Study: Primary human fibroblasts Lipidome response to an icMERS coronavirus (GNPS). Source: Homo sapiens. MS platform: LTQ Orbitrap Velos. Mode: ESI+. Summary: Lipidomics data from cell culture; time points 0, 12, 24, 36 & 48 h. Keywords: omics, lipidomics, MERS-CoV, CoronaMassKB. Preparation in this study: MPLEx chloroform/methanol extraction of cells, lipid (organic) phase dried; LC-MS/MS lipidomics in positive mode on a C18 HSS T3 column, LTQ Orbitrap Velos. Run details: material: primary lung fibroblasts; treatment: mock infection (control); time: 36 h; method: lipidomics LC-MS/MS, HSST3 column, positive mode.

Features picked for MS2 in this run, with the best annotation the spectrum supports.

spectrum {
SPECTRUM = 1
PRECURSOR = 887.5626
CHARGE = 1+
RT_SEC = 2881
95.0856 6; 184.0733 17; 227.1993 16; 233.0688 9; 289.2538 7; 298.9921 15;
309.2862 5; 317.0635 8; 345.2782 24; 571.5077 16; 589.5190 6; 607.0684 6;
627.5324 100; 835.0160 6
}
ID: Likely formula C47H83O13P ([M+H]+, ion C47H84O13P+).
Assigned peaks: 95.0856 C7H11+; 184.0733 C9H12O4+•; 227.1993 C14H27O2+; 289.2538 C20H33O+; 345.2782 C23H37O2+; 571.5077 C38H67O3+; 589.5190 C38H69O4+; 627.5324 C41H71O4+

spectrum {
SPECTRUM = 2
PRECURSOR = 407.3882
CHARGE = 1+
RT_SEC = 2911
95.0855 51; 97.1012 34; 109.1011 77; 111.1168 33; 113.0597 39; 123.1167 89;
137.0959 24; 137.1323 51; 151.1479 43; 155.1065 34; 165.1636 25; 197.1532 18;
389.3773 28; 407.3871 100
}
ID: Ion formula C27H51O2+; adduct and structure open.
Assigned peaks: 95.0855 C7H11+; 97.1012 C7H13+; 109.1011 C8H13+; 111.1168 C8H15+; 113.0597 C6H9O2+; 123.1167 C9H15+; 137.0959 C9H13O+; 137.1323 C10H17+; 151.1479 C11H19+; 155.1065 C9H15O2+; 165.1636 C12H21+; 197.1532 C12H21O2+; 389.3773 C27H49O+; 407.3871 C27H51O2+ (precursor)

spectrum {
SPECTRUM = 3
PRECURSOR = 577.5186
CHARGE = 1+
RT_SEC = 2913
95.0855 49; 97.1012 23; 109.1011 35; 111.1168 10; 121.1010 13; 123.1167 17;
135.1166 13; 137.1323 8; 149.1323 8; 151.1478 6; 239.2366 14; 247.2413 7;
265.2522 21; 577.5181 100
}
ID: Ion formula C37H69O4+; adduct and structure open.
Assigned peaks: 95.0855 C7H11+; 97.1012 C7H13+; 109.1011 C8H13+; 111.1168 C8H15+; 121.1010 C9H13+; 123.1167 C9H15+; 135.1166 C10H15+; 137.1323 C10H17+; 149.1323 C11H17+; 151.1478 C11H19+; 239.2366 C16H31O+; 247.2413 C18H31+; 265.2522 C18H33O+; 577.5181 C37H69O4+ (precursor)

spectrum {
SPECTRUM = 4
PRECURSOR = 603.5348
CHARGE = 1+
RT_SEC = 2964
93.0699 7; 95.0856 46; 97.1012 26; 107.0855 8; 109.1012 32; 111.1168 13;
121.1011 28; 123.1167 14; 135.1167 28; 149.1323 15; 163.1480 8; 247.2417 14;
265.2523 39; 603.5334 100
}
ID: Likely formula C39H72O5 ([M+H-H2O]+, ion C39H71O4+).
Assigned peaks: 93.0699 C7H9+; 95.0856 C7H11+; 97.1012 C7H13+; 107.0855 C8H11+; 109.1012 C8H13+; 111.1168 C8H15+; 121.1011 C9H13+; 123.1167 C9H15+; 135.1167 C10H15+; 149.1323 C11H17+; 163.1480 C12H19+; 247.2417 C18H31+; 265.2523 C18H33O+; 603.5334 C39H71O4+ (precursor)

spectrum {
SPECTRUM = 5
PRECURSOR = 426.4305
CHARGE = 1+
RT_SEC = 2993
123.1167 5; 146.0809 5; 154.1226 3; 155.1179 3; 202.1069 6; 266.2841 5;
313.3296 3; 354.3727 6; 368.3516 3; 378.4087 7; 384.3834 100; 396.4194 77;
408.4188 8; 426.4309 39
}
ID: Ion formula C27H56NO2+; adduct and structure open.
Assigned peaks: 123.1167 C9H15+; 266.2841 C18H36N+; 354.3727 C23H48NO+; 378.4087 C26H52N+; 384.3834 C24H50NO2+; 396.4194 C26H54NO+; 408.4188 C27H54NO+; 426.4309 C27H56NO2+ (precursor)

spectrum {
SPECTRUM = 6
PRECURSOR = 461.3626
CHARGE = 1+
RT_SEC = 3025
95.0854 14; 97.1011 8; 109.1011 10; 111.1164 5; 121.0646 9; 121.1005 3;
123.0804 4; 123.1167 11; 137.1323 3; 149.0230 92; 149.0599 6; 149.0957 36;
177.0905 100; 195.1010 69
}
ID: Ion formula C29H49O4+; adduct and structure open.
Assigned peaks: 95.0854 C7H11+; 97.1011 C7H13+; 109.1011 C8H13+; 111.1164 C8H15+; 121.0646 C8H9O+; 123.0804 C8H11O+; 123.1167 C9H15+; 149.0230 C8H5O3+; 149.0599 C9H9O2+; 149.0957 C10H13O+; 177.0905 C11H13O2+; 195.1010 C11H15O3+

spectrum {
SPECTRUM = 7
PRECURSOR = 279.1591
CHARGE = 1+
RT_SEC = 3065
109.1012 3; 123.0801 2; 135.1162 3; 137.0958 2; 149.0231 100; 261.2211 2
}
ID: Tentative: Dibutyl phthalate (C16H22O4, [M+H]+), CCCCOC(=O)c1ccccc1C(=O)OCCCC, or a close isomer.
Assigned peaks: 109.1012 C8H13+; 123.0801 C8H11O+; 135.1162 C10H15+; 137.0958 C9H13O+; 149.0231 C8H5O3+

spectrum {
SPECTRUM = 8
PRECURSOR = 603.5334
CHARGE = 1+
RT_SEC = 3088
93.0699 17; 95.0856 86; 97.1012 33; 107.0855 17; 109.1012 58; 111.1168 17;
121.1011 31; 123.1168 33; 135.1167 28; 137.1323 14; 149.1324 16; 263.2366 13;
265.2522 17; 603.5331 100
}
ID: Likely formula C39H72O5 ([M+H-H2O]+, ion C39H71O4+).
Assigned peaks: 93.0699 C7H9+; 95.0856 C7H11+; 97.1012 C7H13+; 107.0855 C8H11+; 109.1012 C8H13+; 111.1168 C8H15+; 121.1011 C9H13+; 123.1168 C9H15+; 135.1167 C10H15+; 137.1323 C10H17+; 149.1324 C11H17+; 263.2366 C18H31O+; 265.2522 C18H33O+; 603.5331 C39H71O4+ (precursor)

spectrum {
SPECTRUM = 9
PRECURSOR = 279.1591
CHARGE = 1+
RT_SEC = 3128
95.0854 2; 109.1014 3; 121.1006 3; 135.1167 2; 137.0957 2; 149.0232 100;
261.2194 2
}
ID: [M+H]+ of Dibutyl phthalate (C16H22O4); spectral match. C(CCC)OC(=O)c1ccccc1C(=O)OCCCC No standard was run, so an isomer is possible.
Assigned peaks: 95.0854 C7H11+; 109.1014 C8H13+; 121.1006 C9H13+; 135.1167 C10H15+; 137.0957 C9H13O+; 149.0232 C8H5O3+

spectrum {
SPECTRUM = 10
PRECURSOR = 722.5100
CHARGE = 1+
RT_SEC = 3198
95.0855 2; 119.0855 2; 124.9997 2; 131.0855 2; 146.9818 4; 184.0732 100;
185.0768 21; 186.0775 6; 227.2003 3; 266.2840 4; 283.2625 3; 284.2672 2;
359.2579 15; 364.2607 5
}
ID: Ion formula C41H73NO7P+; adduct and structure open.
Assigned peaks: 184.0732 C5H15NO4P+; 266.2840 C18H36N+; 359.2579 C23H35O3+

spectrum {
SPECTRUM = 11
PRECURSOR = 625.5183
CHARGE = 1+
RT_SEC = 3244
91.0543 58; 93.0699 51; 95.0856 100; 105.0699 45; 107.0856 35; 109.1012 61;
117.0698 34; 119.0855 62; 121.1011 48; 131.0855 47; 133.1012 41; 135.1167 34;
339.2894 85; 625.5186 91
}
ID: Likely formula C41H70O5 ([M+H-H2O]+, ion C41H69O4+).
Assigned peaks: 91.0543 C7H7+; 93.0699 C7H9+; 95.0856 C7H11+; 105.0699 C8H9+; 107.0856 C8H11+; 109.1012 C8H13+; 117.0698 C9H9+; 119.0855 C9H11+; 121.1011 C9H13+; 131.0855 C10H11+; 133.1012 C10H13+; 135.1167 C10H15+; 339.2894 C21H39O3+; 625.5186 C41H69O4+ (precursor)

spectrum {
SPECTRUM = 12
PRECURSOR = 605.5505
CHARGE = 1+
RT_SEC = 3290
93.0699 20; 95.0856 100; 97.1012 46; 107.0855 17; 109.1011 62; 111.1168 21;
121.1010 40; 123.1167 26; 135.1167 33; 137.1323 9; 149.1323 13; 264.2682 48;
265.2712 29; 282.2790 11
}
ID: Likely formula C39H74O5 ([M+H-H2O]+, ion C39H73O4+).
Assigned peaks: 93.0699 C7H9+; 95.0856 C7H11+; 97.1012 C7H13+; 107.0855 C8H11+; 109.1011 C8H13+; 111.1168 C8H15+; 121.1010 C9H13+; 123.1167 C9H15+; 135.1167 C10H15+; 137.1323 C10H17+; 149.1323 C11H17+

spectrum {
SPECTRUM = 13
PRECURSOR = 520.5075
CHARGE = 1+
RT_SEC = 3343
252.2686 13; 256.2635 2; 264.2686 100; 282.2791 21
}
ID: Fragments are those of a ceramide. Mass fits Cer 18:1;O2/16:0, C34H67NO3, as [M+H-H2O]+. Double-bond positions are not determined.
Assigned peaks: 252.2686 C17H34N+; 264.2686 C18H34N+; 282.2791 C18H36NO+

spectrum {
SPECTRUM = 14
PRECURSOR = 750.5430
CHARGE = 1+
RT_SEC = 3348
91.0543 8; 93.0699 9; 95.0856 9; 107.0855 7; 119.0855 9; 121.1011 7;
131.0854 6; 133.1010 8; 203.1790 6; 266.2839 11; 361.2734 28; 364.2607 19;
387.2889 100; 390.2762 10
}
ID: Ion formula C43H77NO7P+; adduct and structure open.
Assigned peaks: 91.0543 C7H7+; 93.0699 C7H9+; 95.0856 C7H11+; 107.0855 C8H11+; 119.0855 C9H11+; 121.1011 C9H13+; 131.0854 C10H11+; 133.1010 C10H13+; 203.1790 C15H23+; 266.2839 C18H36N+; 361.2734 C23H37O3+; 364.2607 C18H39NO4P+; 387.2889 C25H39O3+

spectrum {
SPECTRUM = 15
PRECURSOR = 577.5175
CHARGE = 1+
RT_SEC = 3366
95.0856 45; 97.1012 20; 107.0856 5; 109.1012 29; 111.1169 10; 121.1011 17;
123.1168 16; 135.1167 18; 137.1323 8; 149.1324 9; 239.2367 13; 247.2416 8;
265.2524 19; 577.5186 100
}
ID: Ion formula C37H69O4+; adduct and structure open.
Assigned peaks: 95.0856 C7H11+; 97.1012 C7H13+; 107.0856 C8H11+; 109.1012 C8H13+; 111.1169 C8H15+; 121.1011 C9H13+; 123.1168 C9H15+; 135.1167 C10H15+; 137.1323 C10H17+; 149.1324 C11H17+; 239.2367 C16H31O+; 247.2416 C18H31+; 265.2524 C18H33O+; 577.5186 C37H69O4+ (precursor)

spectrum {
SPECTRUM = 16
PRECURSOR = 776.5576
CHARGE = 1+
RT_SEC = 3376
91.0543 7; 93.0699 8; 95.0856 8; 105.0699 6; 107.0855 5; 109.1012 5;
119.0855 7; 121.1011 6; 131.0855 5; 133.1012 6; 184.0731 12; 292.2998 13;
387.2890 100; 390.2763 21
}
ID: Ion formula C45H79NO7P+; adduct and structure open. Likely class: Glycerophospholipids.
Assigned peaks: 91.0543 C7H7+; 93.0699 C7H9+; 95.0856 C7H11+; 105.0699 C8H9+; 107.0855 C8H11+; 109.1012 C8H13+; 119.0855 C9H11+; 121.1011 C9H13+; 131.0855 C10H11+; 133.1012 C10H13+; 184.0731 C5H15NO4P+; 292.2998 C20H38N+; 387.2890 C25H39O3+

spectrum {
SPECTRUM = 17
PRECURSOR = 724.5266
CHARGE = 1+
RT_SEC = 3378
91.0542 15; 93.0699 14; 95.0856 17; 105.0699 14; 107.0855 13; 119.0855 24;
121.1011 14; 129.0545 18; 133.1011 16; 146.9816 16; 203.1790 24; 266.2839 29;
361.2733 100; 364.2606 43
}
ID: Ion formula C41H75NO7P+; adduct and structure open. Likely class: Glycerophospholipids.
Assigned peaks: 91.0542 C7H7+; 93.0699 C7H9+; 95.0856 C7H11+; 105.0699 C8H9+; 107.0855 C8H11+; 119.0855 C9H11+; 121.1011 C9H13+; 129.0545 C6H9O3+; 133.1011 C10H13+; 203.1790 C15H23+; 266.2839 C18H36N+; 361.2733 C23H37O3+; 364.2606 C18H39NO4P+

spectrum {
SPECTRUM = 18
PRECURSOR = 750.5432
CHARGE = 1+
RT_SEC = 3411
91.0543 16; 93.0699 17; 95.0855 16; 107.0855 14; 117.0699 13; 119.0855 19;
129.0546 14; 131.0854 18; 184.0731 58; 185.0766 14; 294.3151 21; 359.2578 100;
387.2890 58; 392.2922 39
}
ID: Ion formula C43H77NO7P+; adduct and structure open. Likely class: Glycerophospholipids.
Assigned peaks: 91.0543 C7H7+; 93.0699 C7H9+; 95.0855 C7H11+; 107.0855 C8H11+; 117.0699 C9H9+; 119.0855 C9H11+; 129.0546 C6H9O3+; 131.0854 C10H11+; 184.0731 C5H15NO4P+; 294.3151 C20H40N+; 359.2578 C23H35O3+; 387.2890 C25H39O3+

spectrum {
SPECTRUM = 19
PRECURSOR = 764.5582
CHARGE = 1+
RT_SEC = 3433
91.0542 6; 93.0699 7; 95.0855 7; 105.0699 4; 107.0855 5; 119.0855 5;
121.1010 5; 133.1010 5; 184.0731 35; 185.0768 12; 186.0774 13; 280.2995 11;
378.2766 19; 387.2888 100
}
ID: Ion formula C44H79NO7P+; adduct and structure open.
Assigned peaks: 91.0542 C7H7+; 93.0699 C7H9+; 95.0855 C7H11+; 105.0699 C8H9+; 107.0855 C8H11+; 119.0855 C9H11+; 121.1010 C9H13+; 133.1010 C10H13+; 184.0731 C5H15NO4P+; 186.0774 C8H12NO4+; 280.2995 C19H38N+; 387.2888 C25H39O3+

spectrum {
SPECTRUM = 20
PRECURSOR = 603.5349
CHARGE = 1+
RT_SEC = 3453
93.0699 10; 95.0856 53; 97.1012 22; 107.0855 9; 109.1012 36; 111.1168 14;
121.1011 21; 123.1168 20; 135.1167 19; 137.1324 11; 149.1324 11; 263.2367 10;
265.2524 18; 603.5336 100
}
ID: Likely formula C39H72O5 ([M+H-H2O]+, ion C39H71O4+). Likely class: Glycerolipids.
Assigned peaks: 93.0699 C7H9+; 95.0856 C7H11+; 97.1012 C7H13+; 107.0855 C8H11+; 109.1012 C8H13+; 111.1168 C8H15+; 121.1011 C9H13+; 123.1168 C9H15+; 135.1167 C10H15+; 137.1324 C10H17+; 149.1324 C11H17+; 263.2367 C18H31O+; 265.2524 C18H33O+; 603.5336 C39H71O4+ (precursor)

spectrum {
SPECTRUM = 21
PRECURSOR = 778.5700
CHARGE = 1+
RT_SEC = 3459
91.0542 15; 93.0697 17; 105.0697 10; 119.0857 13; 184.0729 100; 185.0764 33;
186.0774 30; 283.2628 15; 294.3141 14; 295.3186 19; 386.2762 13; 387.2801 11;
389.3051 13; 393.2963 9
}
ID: Formula only (level 4): ion C45H81NO7P+; adduct uncertain.
Assigned peaks: 91.0542 C7H7+; 93.0697 C7H9+; 105.0697 C8H9+; 119.0857 C9H11+; 184.0729 C5H15NO4P+; 283.2628 C18H35O2+; 294.3141 C20H40N+; 389.3051 C25H41O3+

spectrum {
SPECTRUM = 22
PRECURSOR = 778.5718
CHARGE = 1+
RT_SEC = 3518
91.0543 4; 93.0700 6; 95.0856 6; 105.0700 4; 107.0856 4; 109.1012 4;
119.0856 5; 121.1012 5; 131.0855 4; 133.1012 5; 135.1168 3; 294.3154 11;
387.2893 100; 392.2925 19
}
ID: Ion formula C45H81NO7P+; adduct and structure open.
Assigned peaks: 91.0543 C7H7+; 93.0700 C7H9+; 95.0856 C7H11+; 105.0700 C8H9+; 107.0856 C8H11+; 119.0856 C9H11+; 121.1012 C9H13+; 133.1012 C10H13+; 294.3154 C20H40N+; 387.2893 C25H39O3+

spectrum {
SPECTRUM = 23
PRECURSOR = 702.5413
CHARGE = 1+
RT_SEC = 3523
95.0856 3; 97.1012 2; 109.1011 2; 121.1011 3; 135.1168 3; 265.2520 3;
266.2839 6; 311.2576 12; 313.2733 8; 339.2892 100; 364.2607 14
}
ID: Likely formula C39H76NO7P ([M+H]+, ion C39H77NO7P+). Likely class: Glycerophospholipids.
Assigned peaks: 266.2839 C18H36N+; 311.2576 C19H35O3+; 313.2733 C19H37O3+; 339.2892 C21H39O3+; 364.2607 C18H39NO4P+

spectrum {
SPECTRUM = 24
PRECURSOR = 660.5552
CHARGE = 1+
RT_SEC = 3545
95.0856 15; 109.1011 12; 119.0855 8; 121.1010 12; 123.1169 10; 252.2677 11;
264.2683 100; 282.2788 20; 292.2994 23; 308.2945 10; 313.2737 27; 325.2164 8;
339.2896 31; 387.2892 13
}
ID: Ion formula C41H74NO5+; adduct and structure open.
Assigned peaks: 95.0856 C7H11+; 109.1011 C8H13+; 119.0855 C9H11+; 121.1010 C9H13+; 123.1169 C9H15+; 252.2677 C17H34N+; 264.2683 C18H34N+; 282.2788 C18H36NO+; 292.2994 C20H38N+; 308.2945 C20H38NO+; 313.2737 C19H37O3+; 325.2164 C22H29O2+; 339.2896 C21H39O3+; 387.2892 C25H39O3+

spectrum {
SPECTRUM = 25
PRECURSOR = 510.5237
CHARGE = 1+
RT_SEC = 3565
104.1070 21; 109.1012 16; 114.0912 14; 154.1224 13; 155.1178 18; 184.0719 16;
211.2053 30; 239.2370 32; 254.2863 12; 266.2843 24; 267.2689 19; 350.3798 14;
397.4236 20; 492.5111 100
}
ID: Likely formula C33H67NO2 ([M+H]+, ion C33H68NO2+).
Assigned peaks: 104.1070 C5H14NO+; 109.1012 C8H13+; 114.0912 C6H12NO+; 154.1224 C9H16NO+; 211.2053 C14H27O+; 239.2370 C16H31O+; 266.2843 C18H36N+; 267.2689 C18H35O+; 350.3798 C24H48N+; 492.5111 C33H66NO+

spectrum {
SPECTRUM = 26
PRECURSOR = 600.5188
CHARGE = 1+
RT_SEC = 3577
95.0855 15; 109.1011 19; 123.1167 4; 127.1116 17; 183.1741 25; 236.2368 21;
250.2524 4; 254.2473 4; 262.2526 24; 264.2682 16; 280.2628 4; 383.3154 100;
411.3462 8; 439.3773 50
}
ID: Ion formula C35H70NO6+; adduct and structure open.
Assigned peaks: 95.0855 C7H11+; 109.1011 C8H13+; 123.1167 C9H15+; 127.1116 C8H15O+; 183.1741 C12H23O+; 236.2368 C16H30N+; 262.2526 C18H32N+; 264.2682 C18H34N+; 280.2628 C18H34NO+; 383.3154 C23H43O4+; 411.3462 C25H47O4+; 439.3773 C27H51O4+

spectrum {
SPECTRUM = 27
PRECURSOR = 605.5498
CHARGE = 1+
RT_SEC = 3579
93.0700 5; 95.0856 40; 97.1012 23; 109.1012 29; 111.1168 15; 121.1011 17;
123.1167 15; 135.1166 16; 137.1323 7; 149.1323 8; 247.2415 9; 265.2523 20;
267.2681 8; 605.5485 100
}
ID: Likely formula C39H74O5 ([M+H-H2O]+, ion C39H73O4+).
Assigned peaks: 93.0700 C7H9+; 95.0856 C7H11+; 97.1012 C7H13+; 109.1012 C8H13+; 111.1168 C8H15+; 121.1011 C9H13+; 123.1167 C9H15+; 135.1166 C10H15+; 137.1323 C10H17+; 149.1323 C11H17+; 247.2415 C18H31+; 265.2523 C18H33O+; 267.2681 C18H35O+; 605.5485 C39H73O4+ (precursor)

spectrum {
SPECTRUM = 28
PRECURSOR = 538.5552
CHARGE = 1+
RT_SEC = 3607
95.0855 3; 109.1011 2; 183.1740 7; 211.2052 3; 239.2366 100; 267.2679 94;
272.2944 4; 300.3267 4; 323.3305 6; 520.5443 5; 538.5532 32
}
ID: Ion formula C35H72NO2+; adduct and structure open.
Assigned peaks: 183.1740 C12H23O+; 239.2366 C16H31O+; 267.2679 C18H35O+; 300.3267 C19H42NO+; 323.3305 C22H43O+; 520.5443 C35H70NO+; 538.5532 C35H72NO2+ (precursor)

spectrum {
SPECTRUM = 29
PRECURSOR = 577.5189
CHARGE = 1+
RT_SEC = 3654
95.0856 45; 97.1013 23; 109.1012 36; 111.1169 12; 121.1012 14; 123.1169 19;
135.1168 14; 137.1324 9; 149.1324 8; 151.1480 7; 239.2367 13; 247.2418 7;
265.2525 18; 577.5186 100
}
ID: Ion formula C37H69O4+; adduct and structure open.
Assigned peaks: 95.0856 C7H11+; 97.1013 C7H13+; 109.1012 C8H13+; 111.1169 C8H15+; 121.1012 C9H13+; 123.1169 C9H15+; 135.1168 C10H15+; 137.1324 C10H17+; 149.1324 C11H17+; 151.1480 C11H19+; 239.2367 C16H31O+; 247.2418 C18H31+; 265.2525 C18H33O+; 577.5186 C37H69O4+ (precursor)

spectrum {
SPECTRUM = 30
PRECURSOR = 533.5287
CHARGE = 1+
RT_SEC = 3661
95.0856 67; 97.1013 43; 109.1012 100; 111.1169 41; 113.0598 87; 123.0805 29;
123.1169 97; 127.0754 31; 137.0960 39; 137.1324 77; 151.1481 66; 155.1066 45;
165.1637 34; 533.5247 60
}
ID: Likely formula C36H68O2 ([M+H]+, ion C36H69O2+).
Assigned peaks: 95.0856 C7H11+; 97.1013 C7H13+; 109.1012 C8H13+; 111.1169 C8H15+; 113.0598 C6H9O2+; 123.0805 C8H11O+; 123.1169 C9H15+; 127.0754 C7H11O2+; 137.0960 C9H13O+; 137.1324 C10H17+; 151.1481 C11H19+; 155.1066 C9H15O2+; 165.1637 C12H21+; 533.5247 C36H69O2+ (precursor)

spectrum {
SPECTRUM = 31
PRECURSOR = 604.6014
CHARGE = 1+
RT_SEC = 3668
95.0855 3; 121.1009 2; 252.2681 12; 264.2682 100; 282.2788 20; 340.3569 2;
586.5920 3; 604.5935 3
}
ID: Head-group and chain ions give ceramide: Cer 18:1;O2/22:0, C40H79NO3, [M+H-H2O]+. Double-bond positions are not determined.
Assigned peaks: 252.2681 C17H34N+; 264.2682 C18H34N+; 282.2788 C18H36NO+

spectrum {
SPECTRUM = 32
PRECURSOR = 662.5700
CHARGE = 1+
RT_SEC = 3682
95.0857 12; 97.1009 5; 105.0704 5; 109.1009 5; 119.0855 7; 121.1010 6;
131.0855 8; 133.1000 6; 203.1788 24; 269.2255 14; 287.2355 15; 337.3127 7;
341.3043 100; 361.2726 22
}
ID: Tentative: DG 18:0_20:4 (C41H72O5, [M+NH4]+). Chain lengths come from the fragments; sn-positions and double-bond positions are open.
Assigned peaks: 95.0857 C7H11+; 97.1009 C7H13+; 105.0704 C8H9+; 109.1009 C8H13+; 119.0855 C9H11+; 121.1010 C9H13+; 131.0855 C10H11+; 133.1000 C10H13+; 203.1788 C15H23+; 269.2255 C20H29+; 287.2355 C20H31O+; 341.3043 C21H41O3+; 361.2726 C23H37O3+

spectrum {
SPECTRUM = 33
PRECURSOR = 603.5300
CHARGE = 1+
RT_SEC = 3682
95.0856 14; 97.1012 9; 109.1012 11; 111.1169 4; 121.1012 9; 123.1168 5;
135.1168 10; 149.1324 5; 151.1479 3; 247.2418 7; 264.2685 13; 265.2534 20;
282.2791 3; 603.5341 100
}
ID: Likely formula C39H72O5 ([M+H-H2O]+, ion C39H71O4+).
Assigned peaks: 95.0856 C7H11+; 97.1012 C7H13+; 109.1012 C8H13+; 111.1169 C8H15+; 121.1012 C9H13+; 123.1168 C9H15+; 135.1168 C10H15+; 149.1324 C11H17+; 151.1479 C11H19+; 247.2418 C18H31+; 265.2534 C18H33O+; 603.5341 C39H71O4+ (precursor)
